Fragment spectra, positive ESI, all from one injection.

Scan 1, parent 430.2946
76.0403   34.74 = C2H6NO2+
135.0810   13.48 = C9H11O+
158.0813   31.98 = C7H12NO3+
196.0612   13.64 = C9H10NO4+
199.1484   13.46 = C15H19+
209.1343   23.19
213.1278   29.05 = C15H17O+
213.1633   18.02
227.1433   29.88 = C16H19O+
227.1786   12.27
241.1224   100.00 = C16H17O2+
273.1503   11.03 = C17H21O3+
319.2425   46.90 = C24H31+
320.2461   12.87
337.2527   73.54 = C24H33O+ (loss of C2H7NO3)
338.2563   21.62
412.2847   58.94 = C26H38NO3+ (loss of H2O)
413.2880   20.35
Result: The ion is C26H40NO4+. Estimated probability 0.99. Retention 443 s.

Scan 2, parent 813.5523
235.1481   4.06 = C18H19+
245.1536   18.27 = C16H21O2+
253.1587   11.85 = C18H21O+
271.1693   31.13 = C18H23O2+
272.1726   5.74
285.1853   4.68 = C19H25O2+
297.1851   5.77 = C20H25O2+
317.2267   16.25 = C24H29+
318.2305   4.04
335.2370   48.34 = C24H31O+
336.2405   12.30
353.2475   100.00 = C24H33O2+
354.2508   25.73
371.2580   38.31 = C24H35O3+
372.2615   10.74
389.2683   11.35 = C24H37O4+
Result: The ion is C48H77O10+. Estimated probability 1.00. Retention 474 s.
Candidates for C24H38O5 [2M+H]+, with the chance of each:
3-alpha-7-beta-12-keto, CC(CCC(=O)O)C1CCC2C3C(O)CC4CC(O)CCC4(C)C3CC(=O)C12C, p=0.30
other, p=0.70

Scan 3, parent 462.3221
90.0558   50.15 = C3H8NO2+
126.0226   13.29
135.0809   16.16 = C9H11O+
172.0973   17.33 = C8H14NO3+
209.1329   20.00 = C16H17+
227.1434   37.50 = C16H19O+
253.1584   17.37
290.2116   70.41 = C18H28NO2+
291.2147   16.31
317.2268   28.00 = C24H29+
319.2418   28.81 = C24H31+
335.2371   100.00 = C24H31O+
337.2527   56.64 = C24H33O+
338.2567   16.66
353.2472   18.20
410.2690   16.56 = C26H36NO3+ (loss of CH8O2)
426.3007   43.33 = C27H40NO3+ (loss of 2 H2O)
428.2794   22.60 = C26H38NO4+ (loss of CH6O)
Result: The ion is C27H44NO5+. Estimated probability 0.93. Retention 468 s.

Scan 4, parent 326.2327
81.0708   5.54 = C6H9+
83.0500   7.69 = C5H7O+
86.0972   100.00 = C5H12N+
93.0706   7.51 = C7H9+
105.0706   9.52 = C8H9+
107.0861   6.04 = C8H11+
128.1075   7.37 = C7H14NO+
132.1024   92.58 = C6H14NO2+
133.1010   12.83 = C10H13+
135.1172   18.32 = C10H15+
149.1327   17.65 = C11H17+
159.1169   7.73 = C12H15+
166.1228   17.42 = C10H16NO+
168.1021   11.74 = C9H14NO2+
177.1277   18.16 = C12H17O+
195.1384   5.76 = C12H19O2+
255.0766   22.52
262.2166   7.65 = C17H28NO+ (loss of CH2O2 + H2O)
Result: Ion C18H32NO4+, likely [M+H]+ of C18H31NO4; structure open. Estimated probability 0.95. Retention 466 s.

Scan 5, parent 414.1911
170.0450   23.35 = C7H8NO4+
183.1176   22.40 = C14H15+
185.1329   41.60 = C14H17+
196.0611   22.73 = C9H10NO4+
211.1123   64.60 = C15H15O+
213.1279   23.57 = C15H17O+
237.1275   28.81 = C17H17O+
239.1069   37.74 = C16H15O2+
241.1225   20.84 = C16H17O2+
265.1226   65.09 = C18H17O2+
306.1492   18.57 = C20H20NO2+
308.1652   18.65 = C20H22NO2+
318.1497   29.93 = C21H20NO2+ (loss of C2H8O4)
325.1429   24.68
336.1600   100.00 = C21H22NO3+ (loss of C2H6O3)
337.2529   19.30
354.1701   41.16 = C21H24NO4+ (loss of C2H4O2)
364.1551   32.86 = C22H22NO4+ (loss of CH6O2)
Result: Ion C23H28NO6+, likely [M+H]+ of C23H27NO6; structure open. Estimated probability 0.88. Retention 449 s.

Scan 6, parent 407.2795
101.0605   9.92
135.0445   9.84
151.0392   16.08
179.0344   10.29
213.1640   13.24 = C16H21+
231.1743   9.00 = C16H23O+
243.1380   42.72
244.1417   8.26
245.1538   11.79 = C16H21O2+
271.1695   9.82
307.2423   46.02 = C23H31+
308.2459   12.88
325.2525   9.03 = C23H33O+ (loss of CH6O4)
335.2370   32.23 = C24H31O+ (loss of H8O4)
336.2401   9.69
353.2477   100.00 = C24H33O2+ (loss of 3 H2O)
354.2509   30.15
371.2581   22.03 = C24H35O3+ (loss of 2 H2O)
Result: C24H38O5, [M+H]+: 3-alpha-7-beta-12-keto or an isomer (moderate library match). CC(CCC(=O)O)C1CCC2C3C(O)CC4CC(O)CCC4(C)C3CC(=O)C12C. Retention 478 s.

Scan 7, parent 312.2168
57.0710   36.91 = C4H9+
73.0658   36.89 = C4H9O+
85.0656   25.42 = C5H9O+
90.0558   100.00 = C3H8NO2+
95.0864   27.59 = C7H11+
97.0655   40.43 = C6H9O+
109.1018   27.54 = C8H13+
115.0757   34.18 = C6H11O2+
121.0652   26.66 = C8H9O+
121.1018   26.86 = C9H13+
127.1121   67.58 = C8H15O+
177.1642   30.05 = C13H21+
189.1278   25.27
213.0660   35.47
252.1962   35.35 = C15H26NO2+ (loss of C2H4O2)
268.1085   32.15
294.2067   46.34 = C17H28NO3+ (loss of H2O)
295.2068   27.95
Result: Ion C17H30NO4+, likely [M+H]+ of C17H29NO4; structure open. Likely class: Carboxylic acids and derivatives. Estimated probability 0.89. Retention 447 s.

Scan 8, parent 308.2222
72.0818   53.96 = C4H10N+
86.0972   87.89 = C5H12N+
93.0706   21.63 = C7H9+
101.0604   25.61 = C5H9O2+
105.0705   40.36 = C8H9+
118.0867   43.24 = C5H12NO2+
132.1024   100.00 = C6H14NO2+
133.1013   33.20 = C10H13+
135.1172   36.21 = C10H15+
149.1327   31.67 = C11H17+
151.1119   97.71 = C10H15O+
177.1273   26.05 = C12H17O+
193.0500   41.11
221.0445   52.29
239.1254   68.41
245.0693   23.75
263.0801   40.89
264.1957   37.94 = C16H26NO2+ (loss of C2H4O)
Result: The ion is C18H30NO3+. Likely class: Carboxylic acids and derivatives. Estimated probability 0.94. Retention 467 s.

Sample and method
Source: Fusarium fujikuroi
Mass spectrometer: Q Exactive
Material: culture extract
Treatment: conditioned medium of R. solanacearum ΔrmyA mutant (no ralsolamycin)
Medium: low-nitrogen ICI medium (6 mM NH4NO3)
Study: Fusarium
